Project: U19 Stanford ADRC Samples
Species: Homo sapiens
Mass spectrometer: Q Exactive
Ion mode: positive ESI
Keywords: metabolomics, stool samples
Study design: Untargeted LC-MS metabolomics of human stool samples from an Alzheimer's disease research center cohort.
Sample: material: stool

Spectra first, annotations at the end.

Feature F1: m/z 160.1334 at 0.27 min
m/z 55.0548 intensité 9 <C4H7+>
m/z 59.0496 intensité 1
m/z 60.0813 intensité 28 <C3H10N+>
m/z 83.0493 intensité 3 <C5H7O+ (C3H11NO lost)>
m/z 101.0599 intensité 38 <C5H9O2+ (C3H9N lost)>
m/z 102.0632 intensité 2
m/z 160.1333 intensité 100 <precursor>
Feature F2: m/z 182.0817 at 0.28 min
m/z 87.0442 intensité 20
m/z 91.0543 intensité 6 <C7H7+ (C2H5NO3 lost)>
m/z 96.0445 intensité 20
m/z 104.1071 intensité 15
m/z 113.9639 intensité 22
m/z 119.0494 intensité 19 <C8H7O+ (CH5NO2 lost)>
m/z 123.0443 intensité 32 <C7H7O2+ (C2H5NO lost)>
m/z 123.0919 intensité 6
m/z 126.0222 intensité 11
m/z 136.0761 intensité 100 <C8H10NO+ (CH2O2 lost)>
m/z 137.0793 intensité 8
m/z 147.0443 intensité 17 <C9H7O2+ (H2O + NH3 lost)>
m/z 165.0548 intensité 43 <C9H9O3+ (NH3 lost)>
m/z 182.0816 intensité 66 <precursor>
Feature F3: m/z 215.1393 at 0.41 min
m/z 70.0655 intensité 100 <C4H8N+>
m/z 72.0811 intensité 34 <C4H10N+>
m/z 84.0810 intensité 40 <C5H10N+>
m/z 116.0709 intensité 63 <C5H10NO2+ (C5H9NO lost)>
m/z 129.1024 intensité 10 <C6H13N2O+ (C4H6O2 lost)>
m/z 130.0866 intensité 12 <C6H12NO2+ (C4H7NO lost)>
m/z 152.0709 intensité 10 <C8H10NO2+ (C2H9NO lost)>
m/z 157.0498 intensité 13
m/z 169.1338 intensité 22 <C9H17N2O+ (CH2O2 lost)>
m/z 170.0814 intensité 8 <C8H12NO3+ (C2H7N lost)>
m/z 170.1179 intensité 9 <C9H16NO2+ (CH3NO lost)>
m/z 198.0767 intensité 11
m/z 198.1129 intensité 9 <C10H16NO3+ (NH3 lost)>
m/z 215.1392 intensité 44 <precursor>
Feature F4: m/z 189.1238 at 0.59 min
m/z 69.0702 intensité 4
m/z 75.0556 intensité 26 <C2H7N2O+>
m/z 86.0966 intensité 100 <C5H12N+>
m/z 87.0999 intensité 5
m/z 132.1022 intensité 53 <C6H14NO2+ (C2H3NO lost)>
m/z 133.1055 intensité 4
m/z 143.1182 intensité 79 <C7H15N2O+ (CH2O2 lost)>
m/z 144.1214 intensité 6
m/z 189.1238 intensité 4 <precursor>
Feature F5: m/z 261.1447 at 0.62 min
m/z 83.0606 intensité 11 <C4H7N2+>
m/z 84.0446 intensité 50 <C4H6NO+>
m/z 86.0966 intensité 72 <C5H12N+>
m/z 87.0999 intensité 5
m/z 102.0551 intensité 8 <C4H8NO2+>
m/z 129.0661 intensité 27 <C5H9N2O2+>
m/z 132.1023 intensité 48 <C6H14NO2+>
m/z 143.1183 intensité 11 <C7H15N2O+>
m/z 197.1290 intensité 100 <C10H17N2O2+ (CH2O2 + H2O lost)>
m/z 198.1324 intensité 12
m/z 225.1236 intensité 6 <C11H17N2O3+ (2 H2O lost)>
m/z 242.1501 intensité 24
m/z 243.1342 intensité 48 <C11H19N2O4+ (H2O lost)>
m/z 244.1377 intensité 8
Feature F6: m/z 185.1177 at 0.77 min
m/z 55.0184 intensité 34 <C3H3O+>
m/z 73.0287 intensité 22 <C3H5O2+>
m/z 85.0650 intensité 50 <C5H9O+>
m/z 95.0857 intensité 26 <C7H11+ (C3H6O3 lost)>
m/z 97.0649 intensité 36 <C6H9O+ (C4H8O2 lost)>
m/z 107.0857 intensité 36 <C8H11+ (C2H6O3 lost)>
m/z 109.0650 intensité 100 <C7H9O+ (C3H8O2 lost)>
m/z 113.0963 intensité 43 <C7H13O+ (C3H4O2 lost)>
m/z 125.0964 intensité 43 <C8H13O+ (C2H4O2 lost)>
m/z 128.1072 intensité 22
m/z 145.1339 intensité 31
m/z 149.0964 intensité 25 <C10H13O+ (2 H2O lost)>
m/z 155.1069 intensité 27 <C9H15O2+ (CH2O lost)>
m/z 167.1069 intensité 43 <C10H15O2+ (H2O lost)>
Feature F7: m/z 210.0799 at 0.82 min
m/z 57.0704 intensité 20 <C4H9+>
m/z 85.0649 intensité 15 <C5H9O+>
m/z 108.0115 intensité 3
m/z 126.0223 intensité 100 <C2H8NO3S+ (C5H8O lost)>
m/z 149.0600 intensité 7
m/z 163.0583 intensité 3
Feature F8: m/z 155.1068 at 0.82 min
m/z 71.0495 intensité 14 <C4H7O+ (C5H8O lost)>
m/z 81.0701 intensité 26 <C6H9+ (C3H6O2 lost)>
m/z 93.0700 intensité 19 <C7H9+ (C2H6O2 lost)>
m/z 95.0492 intensité 29 <C6H7O+ (C3H8O lost)>
m/z 95.0856 intensité 45 <C7H11+ (C2H4O2 lost)>
m/z 97.0649 intensité 100 <C6H9O+ (C3H6O lost)>
m/z 99.0442 intensité 26 <C5H7O2+ (C4H8 lost)>
m/z 109.0651 intensité 24 <C7H9O+ (C2H6O lost)>
m/z 109.1012 intensité 13 <C8H13+ (CH2O2 lost)>
m/z 111.0441 intensité 15 <C6H7O2+ (C3H8 lost)>
m/z 113.0963 intensité 43 <C7H13O+ (C2H2O lost)>
m/z 113.9640 intensité 30
m/z 137.0602 intensité 14
m/z 155.1069 intensité 53 <precursor>

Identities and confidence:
F1 (160.1334): Composition C8H18NO2+; not identified further.
F2 (182.0817): C9H11NO3, [M+H]+: Tyrosine or an isomer (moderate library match). NC(Cc1ccc(O)cc1)C(=O)O
F3 (215.1393): C10H19N2O3+; most likely C10H18N2O3 as [M+H]+. No structure assigned.
Ranked candidates for C10H18N2O3 [M+H]+: H-Pro-Val-OH, CC(C)C(NC(=O)C1CCCN1)C(=O)O 15% | other 85%
F4 (189.1238): C8H17N2O3+; most likely C8H16N2O3 as [M+H]+. No structure assigned.
Ranked candidates for C8H16N2O3 [M+H]+: Gly-Ile, CCC(C)C(NC(=O)CN)C(=O)O 15% | Gly-Leu, CC(C)CC(NC(=O)CN)C(=O)O 12% | other 73%
F5 (261.1447): C11H21N2O5+; most likely C11H20N2O5 as [M+H]+. No structure assigned. Likely class: Carboxylic acids and derivatives.
Ranked candidates for C11H20N2O5 [M+H]+: glutamylisoleucine, CCC(C)C(NC(=O)C(N)CCC(=O)O)C(=O)O 43% | Glu-Leu, CC(C)CC(NC(=O)C(N)CCC(=O)O)C(=O)O 3% | gamma-Glu-Ile, CCC(C)C(NC(=O)CCC(N)C(=O)O)C(=O)O 3% | other 51%
F6 (185.1177): Formula only (level 4): ion C10H17O3+; adduct uncertain.
F7 (210.0799): C7H16NO4S+; most likely C7H15NO4S as [M+H]+. No structure assigned.
F8 (155.1068): Composition C9H15O2+; not identified further.
